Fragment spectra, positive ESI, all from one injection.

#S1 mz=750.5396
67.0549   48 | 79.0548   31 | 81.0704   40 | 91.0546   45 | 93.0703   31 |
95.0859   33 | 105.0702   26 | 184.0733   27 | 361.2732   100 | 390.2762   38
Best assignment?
Ion formula C43H77NO7P+; adduct and structure open. tR 225 s.
Annotated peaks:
  67.0549: C5H7+
  79.0548: C6H7+
  81.0704: C6H9+
  91.0546: C7H7+
  93.0703: C7H9+
  95.0859: C7H11+
  105.0702: C8H9+
  184.0733: C5H15NO4P+
  361.2732: C23H37O3+
  390.2762: C20H41NO4P+

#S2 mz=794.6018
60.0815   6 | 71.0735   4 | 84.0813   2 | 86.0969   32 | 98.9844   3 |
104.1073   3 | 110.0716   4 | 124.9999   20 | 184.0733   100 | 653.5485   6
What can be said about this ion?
Level 3: PC O-38:5 | C46H84NO7P | [M+H]+. tR 235 s.
Annotated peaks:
  60.0815: C3H10N+
  86.0969: C5H12N+
  124.9999: C2H6O4P+
  184.0733: C5H15NO4P+

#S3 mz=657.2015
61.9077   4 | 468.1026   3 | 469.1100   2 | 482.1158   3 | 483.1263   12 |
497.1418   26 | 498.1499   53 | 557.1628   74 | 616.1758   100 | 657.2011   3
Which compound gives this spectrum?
No annotation. tR 239 s.

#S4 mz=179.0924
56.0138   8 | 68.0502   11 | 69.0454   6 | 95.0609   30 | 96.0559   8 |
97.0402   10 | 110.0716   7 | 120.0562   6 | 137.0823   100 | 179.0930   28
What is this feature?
Ion formula C8H11N4O+; adduct and structure open. tR 238 s.
Annotated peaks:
  56.0138: C2H2NO+
  68.0502: C4H6N+
  69.0454: C3H5N2+
  95.0609: C5H7N2+ loss of C3H4N2O
  96.0559: C4H6N3+ loss of C4H5NO
  97.0402: C4H5N2O+ loss of C4H6N2
  110.0716: C5H8N3+ loss of C3H3NO
  120.0562: C6H6N3+ loss of C2H5NO
  137.0823: C6H9N4+ loss of C2H2O
  179.0930: precursor

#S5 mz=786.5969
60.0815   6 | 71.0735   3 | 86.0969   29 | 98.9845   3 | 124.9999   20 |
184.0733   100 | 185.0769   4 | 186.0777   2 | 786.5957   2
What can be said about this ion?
Lipid: PC 36:2 (C44H84NO8P, [M+H]+). tR 237 s.
Annotated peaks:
  60.0815: C3H10N+
  86.0969: C5H12N+
  124.9999: C2H6O4P+
  184.0733: C5H15NO4P+
  786.5957: precursor

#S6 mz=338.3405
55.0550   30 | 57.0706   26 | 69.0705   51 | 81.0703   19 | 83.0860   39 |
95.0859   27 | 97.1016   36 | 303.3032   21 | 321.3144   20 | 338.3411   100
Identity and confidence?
Ion C22H44NO+, likely [M+H]+ of C22H43NO; structure open. tR 240 s.
Annotated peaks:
  55.0550: C4H7+
  57.0706: C4H9+
  69.0705: C5H9+
  81.0703: C6H9+
  83.0860: C6H11+
  95.0859: C7H11+
  97.1016: C7H13+
  321.3144: C22H41O+ loss of NH3
  338.3411: precursor

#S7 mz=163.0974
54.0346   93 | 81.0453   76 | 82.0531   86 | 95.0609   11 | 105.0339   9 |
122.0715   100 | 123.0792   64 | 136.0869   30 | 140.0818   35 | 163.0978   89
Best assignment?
Ion formula C8H11N4+; adduct and structure open. tR 241 s.
Annotated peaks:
  54.0346: C3H4N+
  81.0453: C4H5N2+ loss of C4H6N2
  95.0609: C5H7N2+ loss of C3H4N2
  122.0715: C6H8N3+ loss of C2H3N
  123.0792: C6H9N3+•
  136.0869: C7H10N3+ loss of HCN
  163.0978: precursor

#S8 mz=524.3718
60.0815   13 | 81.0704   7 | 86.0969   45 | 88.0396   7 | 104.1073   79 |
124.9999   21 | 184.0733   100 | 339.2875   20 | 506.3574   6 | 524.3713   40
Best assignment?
lysophosphatidylcholine; LPC 18:0; C26H54NO7P; [M+H]+. tR 233 s.
Annotated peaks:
  60.0815: C3H10N+
  81.0704: C6H9+
  86.0969: C5H12N+
  88.0396: C3H6NO2+
  104.1073: C5H14NO+
  124.9999: C2H6O4P+
  184.0733: C5H15NO4P+
  524.3713: precursor

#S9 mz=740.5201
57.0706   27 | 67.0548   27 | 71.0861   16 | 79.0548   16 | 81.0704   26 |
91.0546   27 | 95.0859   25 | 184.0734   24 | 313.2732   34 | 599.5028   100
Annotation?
Ion formula C41H75NO8P+; adduct and structure open. tR 230 s.
Annotated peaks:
  57.0706: C4H9+
  67.0548: C5H7+
  71.0861: C5H11+
  79.0548: C6H7+
  81.0704: C6H9+
  91.0546: C7H7+
  95.0859: C7H11+
  184.0734: C5H15NO4P+
  313.2732: C19H37O3+
  599.5028: C39H67O4+

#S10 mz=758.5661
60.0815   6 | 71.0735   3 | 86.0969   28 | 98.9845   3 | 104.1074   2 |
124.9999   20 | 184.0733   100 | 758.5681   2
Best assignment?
Level 3: PC 34:2 | C42H80NO8P | [M+H]+. tR 234 s.
Annotated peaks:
  60.0815: C3H10N+
  86.0969: C5H12N+
  124.9999: C2H6O4P+
  184.0733: C5H15NO4P+
  758.5681: precursor

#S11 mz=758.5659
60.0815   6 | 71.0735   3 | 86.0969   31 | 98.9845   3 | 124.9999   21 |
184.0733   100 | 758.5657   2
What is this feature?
Fragments are those of a phosphatidylcholine. Mass fits PC 34:2, C42H80NO8P, as [M+H]+. tR 245 s.
Annotated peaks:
  60.0815: C3H10N+
  86.0969: C5H12N+
  124.9999: C2H6O4P+
  184.0733: C5H15NO4P+
  758.5657: precursor

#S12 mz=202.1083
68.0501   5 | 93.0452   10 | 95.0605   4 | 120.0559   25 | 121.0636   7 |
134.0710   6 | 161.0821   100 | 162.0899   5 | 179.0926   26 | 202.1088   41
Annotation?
Ion formula C10H12N5+; adduct and structure open. tR 243 s.
Annotated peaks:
  68.0501: C4H6N+
  93.0452: C5H5N2+
  95.0605: C5H7N2+
  120.0559: C6H6N3+ loss of C4H6N2
  134.0710: C7H8N3+ loss of C3H4N2
  161.0821: C8H9N4+ loss of C2H3N
  202.1088: precursor

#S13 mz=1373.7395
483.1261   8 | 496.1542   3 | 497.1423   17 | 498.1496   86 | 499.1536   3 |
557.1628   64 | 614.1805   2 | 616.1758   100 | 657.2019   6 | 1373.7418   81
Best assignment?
Unassigned. tR 238 s.

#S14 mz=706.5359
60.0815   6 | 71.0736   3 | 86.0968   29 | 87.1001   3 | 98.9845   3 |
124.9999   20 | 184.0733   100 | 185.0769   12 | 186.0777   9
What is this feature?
phosphatidylcholine; PC 30:0; C38H76NO8P; [M+H]+. tR 235 s.
Annotated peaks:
  60.0815: C3H10N+
  86.0968: C5H12N+
  124.9999: C2H6O4P+
  184.0733: C5H15NO4P+

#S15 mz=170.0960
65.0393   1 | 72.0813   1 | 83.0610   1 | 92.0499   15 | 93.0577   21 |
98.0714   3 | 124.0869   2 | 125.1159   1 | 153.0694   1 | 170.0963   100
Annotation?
Ion formula C12H12N+; adduct and structure open. tR 228 s.
Annotated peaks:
  65.0393: C5H5+
  92.0499: C6H6N+ loss of C6H6
  93.0577: C6H7N+•
  153.0694: C12H9+ loss of NH3
  170.0963: precursor

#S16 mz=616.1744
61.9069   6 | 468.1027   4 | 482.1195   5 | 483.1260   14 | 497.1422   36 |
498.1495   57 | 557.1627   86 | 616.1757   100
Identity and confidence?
Unassigned. tR 244 s.

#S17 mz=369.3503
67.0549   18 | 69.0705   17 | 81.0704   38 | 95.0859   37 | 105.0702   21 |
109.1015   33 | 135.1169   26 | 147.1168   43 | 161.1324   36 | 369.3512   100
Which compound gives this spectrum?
Ion formula C27H45+; adduct and structure open. tR 230 s.
Annotated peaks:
  67.0549: C5H7+
  69.0705: C5H9+
  81.0704: C6H9+
  95.0859: C7H11+
  105.0702: C8H9+
  109.1015: C8H13+
  135.1169: C10H15+
  147.1168: C11H15+
  161.1324: C12H17+
  369.3512: precursor

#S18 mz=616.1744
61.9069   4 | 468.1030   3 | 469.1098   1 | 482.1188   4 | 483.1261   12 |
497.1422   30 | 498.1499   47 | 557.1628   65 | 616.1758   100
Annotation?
No confident match or formula. tR 233 s.

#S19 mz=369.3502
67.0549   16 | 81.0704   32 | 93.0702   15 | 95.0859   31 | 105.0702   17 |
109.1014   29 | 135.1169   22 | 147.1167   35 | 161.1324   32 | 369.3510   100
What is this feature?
Ion formula C27H45+; adduct and structure open. tR 241 s.
Annotated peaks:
  67.0549: C5H7+
  81.0704: C6H9+
  93.0702: C7H9+
  95.0859: C7H11+
  105.0702: C8H9+
  109.1014: C8H13+
  135.1169: C10H15+
  147.1167: C11H15+
  161.1324: C12H17+
  369.3510: precursor

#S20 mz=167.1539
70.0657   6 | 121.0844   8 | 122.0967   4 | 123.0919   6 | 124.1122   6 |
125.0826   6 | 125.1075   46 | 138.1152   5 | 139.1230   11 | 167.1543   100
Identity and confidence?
Ion formula C10H19N2+; adduct and structure open. tR 225 s.
Annotated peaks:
  70.0657: C4H8N+ loss of C6H11N
  122.0967: C8H12N+ loss of C2H7N
  123.0919: C7H11N2+ loss of C3H8
  124.1122: C8H14N+ loss of C2H5N
  125.1075: C7H13N2+ loss of C3H6
  139.1230: C8H15N2+ loss of C2H4
  167.1543: precursor

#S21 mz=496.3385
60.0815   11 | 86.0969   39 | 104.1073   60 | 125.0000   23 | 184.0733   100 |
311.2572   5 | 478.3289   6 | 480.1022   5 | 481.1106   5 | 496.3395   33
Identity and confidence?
Level 3: LPC 16:0 | C24H50NO7P | [M+H]+. The spectrum gives chain length, not branching or attachment site. tR 226 s.
Annotated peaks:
  60.0815: C3H10N+
  86.0969: C5H12N+
  104.1073: C5H14NO+
  125.0000: C2H6O4P+
  184.0733: C5H15NO4P+
  311.2572: C19H35O3+
  478.3289: C24H49NO6P+ loss of H2O
  496.3395: precursor

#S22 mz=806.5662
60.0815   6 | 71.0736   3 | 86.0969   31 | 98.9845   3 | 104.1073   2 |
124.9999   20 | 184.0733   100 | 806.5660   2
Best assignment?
PC 38:6, C46H80NO8P, [M+H]+; phosphatidylcholine by its class-specific fragments. tR 232 s.
Annotated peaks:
  60.0815: C3H10N+
  86.0969: C5H12N+
  124.9999: C2H6O4P+
  184.0733: C5H15NO4P+
  806.5660: precursor

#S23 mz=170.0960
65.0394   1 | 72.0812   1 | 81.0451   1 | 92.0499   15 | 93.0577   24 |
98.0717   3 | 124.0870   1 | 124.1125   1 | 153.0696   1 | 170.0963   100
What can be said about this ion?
Ion formula C12H12N+; adduct and structure open. tR 239 s.
Annotated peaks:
  65.0394: C5H5+
  92.0499: C6H6N+ loss of C6H6
  93.0577: C6H7N+•
  153.0696: C12H9+ loss of NH3
  170.0963: precursor

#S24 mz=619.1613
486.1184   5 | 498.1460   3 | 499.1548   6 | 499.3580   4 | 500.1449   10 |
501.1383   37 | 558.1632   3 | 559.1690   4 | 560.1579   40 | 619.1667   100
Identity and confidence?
Not annotated. tR 231 s.

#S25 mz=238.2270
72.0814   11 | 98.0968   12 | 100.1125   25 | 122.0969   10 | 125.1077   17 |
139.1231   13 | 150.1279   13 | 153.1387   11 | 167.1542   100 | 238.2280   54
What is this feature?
Ion formula C14H28N3+; adduct and structure open. tR 245 s.
Annotated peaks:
  72.0814: C4H10N+
  98.0968: C6H12N+
  100.1125: C6H14N+
  122.0969: C8H12N+
  125.1077: C7H13N2+
  139.1231: C8H15N2+ loss of C6H13N
  150.1279: C10H16N+ loss of C4H12N2
  153.1387: C9H17N2+ loss of C5H11N
  167.1542: C10H19N2+ loss of C4H9N
  238.2280: precursor

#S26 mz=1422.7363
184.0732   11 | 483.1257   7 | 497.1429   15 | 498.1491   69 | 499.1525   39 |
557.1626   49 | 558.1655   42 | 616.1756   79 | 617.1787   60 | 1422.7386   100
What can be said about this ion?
Unknown. tR 233 s.

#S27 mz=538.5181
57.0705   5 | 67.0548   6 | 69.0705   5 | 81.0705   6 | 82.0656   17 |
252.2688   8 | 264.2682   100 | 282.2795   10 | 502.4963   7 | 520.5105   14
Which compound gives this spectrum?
Head-group and chain ions give ceramide: Cer 18:1;O2/16:0, C34H67NO3, [M+H]+. Double-bond positions are not determined. tR 226 s.
Annotated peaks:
  57.0705: C4H9+
  67.0548: C5H7+
  69.0705: C5H9+
  81.0705: C6H9+
  82.0656: C5H8N+
  252.2688: C17H34N+
  264.2682: C18H34N+
  282.2795: C18H36NO+
  520.5105: C34H66NO2+ loss of H2O

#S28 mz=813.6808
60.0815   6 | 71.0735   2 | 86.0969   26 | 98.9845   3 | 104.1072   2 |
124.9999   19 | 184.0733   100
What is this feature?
Level 3: SM 42:2;O2 | C47H93N2O6P | [M+H]+. tR 236 s.
Annotated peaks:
  60.0815: C3H10N+
  86.0969: C5H12N+
  124.9999: C2H6O4P+
  184.0733: C5H15NO4P+

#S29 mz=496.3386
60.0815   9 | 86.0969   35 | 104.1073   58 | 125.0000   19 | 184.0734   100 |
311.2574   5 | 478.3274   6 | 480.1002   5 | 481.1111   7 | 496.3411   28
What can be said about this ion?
Fragments are those of a lysophosphatidylcholine. Mass fits LPC 16:0, C24H50NO7P, as [M+H]+. tR 242 s.
Annotated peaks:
  60.0815: C3H10N+
  86.0969: C5H12N+
  104.1073: C5H14NO+
  125.0000: C2H6O4P+
  184.0734: C5H15NO4P+
  311.2574: C19H35O3+
  496.3411: precursor

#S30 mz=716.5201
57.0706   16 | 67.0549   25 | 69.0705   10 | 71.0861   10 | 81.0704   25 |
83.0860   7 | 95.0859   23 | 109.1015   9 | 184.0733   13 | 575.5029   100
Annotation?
Ion formula C39H75NO8P+; adduct and structure open. Class: Glycerophospholipids. tR 226 s.
Annotated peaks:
  57.0706: C4H9+
  67.0549: C5H7+
  69.0705: C5H9+
  71.0861: C5H11+
  81.0704: C6H9+
  83.0860: C6H11+
  95.0859: C7H11+
  109.1015: C8H13+
  184.0733: C5H15NO4P+
  575.5029: C37H67O4+

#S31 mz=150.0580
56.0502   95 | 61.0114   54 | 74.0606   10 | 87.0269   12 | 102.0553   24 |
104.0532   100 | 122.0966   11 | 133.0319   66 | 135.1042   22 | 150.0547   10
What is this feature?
Putatively Methionine (C5H11NO2S, [M+H]+): C(CSC)C(N)C(=O)O. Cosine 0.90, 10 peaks. tR 233 s.
Annotated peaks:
  56.0502: C3H6N+ loss of C2H6O2S
  61.0114: C2H5S+ loss of C3H7NO2
  74.0606: C3H8NO+ loss of C2H4OS
  87.0269: C4H7S+ loss of CH5NO2
  102.0553: C4H8NO2+ loss of CH4S
  104.0532: C4H10NS+ loss of CH2O2
  133.0319: C5H9O2S+ loss of NH3

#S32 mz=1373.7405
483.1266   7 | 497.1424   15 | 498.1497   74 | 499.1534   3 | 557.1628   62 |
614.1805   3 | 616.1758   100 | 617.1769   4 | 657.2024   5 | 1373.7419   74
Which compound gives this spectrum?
Unassigned. tR 227 s.

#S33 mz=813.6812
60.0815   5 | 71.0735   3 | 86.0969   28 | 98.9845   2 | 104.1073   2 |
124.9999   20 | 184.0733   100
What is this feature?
Lipid: SM 42:2;O2 (C47H93N2O6P, [M+H]+). tR 225 s.
Annotated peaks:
  60.0815: C3H10N+
  86.0969: C5H12N+
  124.9999: C2H6O4P+
  184.0733: C5H15NO4P+

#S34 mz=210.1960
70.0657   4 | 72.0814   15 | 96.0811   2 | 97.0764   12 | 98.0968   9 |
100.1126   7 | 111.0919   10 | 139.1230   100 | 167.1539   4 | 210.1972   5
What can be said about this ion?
Ion formula C12H24N3+; adduct and structure open. tR 240 s.
Annotated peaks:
  70.0657: C4H8N+
  72.0814: C4H10N+
  97.0764: C5H9N2+
  98.0968: C6H12N+
  100.1126: C6H14N+
  111.0919: C6H11N2+ loss of C6H13N
  139.1230: C8H15N2+ loss of C4H9N
  167.1539: C10H19N2+ loss of C2H5N
  210.1972: precursor

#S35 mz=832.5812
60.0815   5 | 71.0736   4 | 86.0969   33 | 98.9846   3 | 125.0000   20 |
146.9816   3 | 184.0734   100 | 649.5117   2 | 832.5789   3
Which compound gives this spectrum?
Lipid PC 40:7 (C48H82NO8P, [M+H]+); chains and positions are not fixed. tR 230 s.
Annotated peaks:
  60.0815: C3H10N+
  86.0969: C5H12N+
  125.0000: C2H6O4P+
  184.0734: C5H15NO4P+
  832.5789: precursor

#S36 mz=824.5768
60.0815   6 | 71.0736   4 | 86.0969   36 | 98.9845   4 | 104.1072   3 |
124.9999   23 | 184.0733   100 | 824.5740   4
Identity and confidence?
Lipid PC 38:5;O (C46H82NO9P, [M+H]+); chains and positions are not fixed. tR 230 s.
Annotated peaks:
  60.0815: C3H10N+
  86.0969: C5H12N+
  124.9999: C2H6O4P+
  184.0733: C5H15NO4P+
  824.5740: precursor

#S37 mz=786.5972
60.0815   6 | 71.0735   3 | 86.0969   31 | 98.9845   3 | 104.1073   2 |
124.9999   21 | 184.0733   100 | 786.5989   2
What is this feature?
phosphatidylcholine; PC 36:2; C44H84NO8P; [M+H]+. tR 226 s.
Annotated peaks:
  60.0815: C3H10N+
  86.0969: C5H12N+
  124.9999: C2H6O4P+
  184.0733: C5H15NO4P+
  786.5989: precursor

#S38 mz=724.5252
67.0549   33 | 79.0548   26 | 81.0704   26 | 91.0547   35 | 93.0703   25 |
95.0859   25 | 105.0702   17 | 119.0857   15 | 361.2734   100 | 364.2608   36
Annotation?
Lipid PE O-36:5 (C41H74NO7P, [M+H]+); chains and positions are not fixed. tR 234 s.
Annotated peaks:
  67.0549: C5H7+
  79.0548: C6H7+
  81.0704: C6H9+
  91.0547: C7H7+
  93.0703: C7H9+
  95.0859: C7H11+
  105.0702: C8H9+
  119.0857: C9H11+
  361.2734: C23H37O3+
  364.2608: C18H39NO4P+

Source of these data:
Organism or sample type: Golden Syrian hamster
Instrument: Q Exactive Plus
Study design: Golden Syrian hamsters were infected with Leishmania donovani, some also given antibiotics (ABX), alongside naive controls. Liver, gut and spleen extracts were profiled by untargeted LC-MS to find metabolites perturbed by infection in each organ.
This injection: material: spleen; health: infected with Leishmania donovani; method: C8 column, positive mode, Q Exactive Plus; treatment: antibiotics
Dataset: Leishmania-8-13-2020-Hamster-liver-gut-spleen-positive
